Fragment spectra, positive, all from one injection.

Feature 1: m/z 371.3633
pic 123.0805 / 24
pic 130.0863 / 1000 = C6H12NO2+
pic 294.3158 / 22
pic 330.1667 / 48
pic 354.3361 / 273 = C22H44NO2+
pic 371.3629 / 448 = precursor
Annotation: Likely formula C22H46N2O2 ([M+H]+, ion C22H47N2O2+). Estimated probability 0.94. Elutes at 5.6 min.
Ranked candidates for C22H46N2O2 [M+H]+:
6-amino-2-(hexadecylamino)hexanoic acid, CCCCCCCCCCCCCCCCNC(CCCCN)C(=O)O 0.30
hexadecyl (2S)-2,6-diaminohexanoate, CCCCCCCCCCCCCCCCOC(=O)C(N)CCCCN 0.05
not listed 0.65

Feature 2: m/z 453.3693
pic 76.0966 / 20
pic 81.0703 / 22
pic 95.0858 / 21
pic 100.0762 / 84 = C5H10NO+
pic 137.0457 / 45
pic 147.1171 / 28
pic 159.1167 / 38
pic 199.1474 / 46 = C15H19+
pic 209.1320 / 116 = C16H17+
pic 213.1641 / 61 = C16H21+
pic 223.1478 / 21
pic 225.1642 / 21
pic 227.1429 / 83 = C16H19O+
pic 227.1795 / 54 = C17H23+
pic 229.1584 / 24
pic 237.1629 / 26
pic 241.1962 / 27
pic 293.2260 / 22
pic 304.3676 / 21
pic 319.2419 / 205
pic 337.2526 / 482
pic 342.9587 / 26
pic 354.2791 / 1000 = C24H36NO+
pic 372.2897 / 414 = C24H38NO2+
pic 390.3008 / 106 = C24H40NO3+
pic 408.3121 / 122 = C24H42NO4+
pic 453.3686 / 41 = precursor
Annotation: The ion is C26H49N2O4+. Estimated probability 0.94. Elutes at 5.5 min.

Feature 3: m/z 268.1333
pic 84.0814 / 67 = C5H10N+
pic 86.0970 / 76 = C5H12N+
pic 93.0703 / 24
pic 103.0546 / 79 = C8H7+
pic 121.0650 / 326 = C8H9O+
pic 131.0493 / 1000 = C9H7O+
pic 227.1216 / 26
pic 227.1421 / 122
pic 268.1332 / 140 = precursor
Annotation: The ion is C17H18NO2+. Class: Cinnamic acids and derivatives. Estimated probability 1.00. Elutes at 5.5 min.

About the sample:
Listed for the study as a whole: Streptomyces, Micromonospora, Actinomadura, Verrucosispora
Acquired on: Q Exactive
Preparation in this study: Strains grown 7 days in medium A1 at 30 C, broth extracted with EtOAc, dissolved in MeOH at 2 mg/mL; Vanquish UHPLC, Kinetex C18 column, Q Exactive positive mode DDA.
Material: bacterial culture crude extract
Extract: ethyl acetate
Strain: PTE-029
Method: Q Exactive, C18, positive mode
Time: 7 days
Medium: medium A1
Title: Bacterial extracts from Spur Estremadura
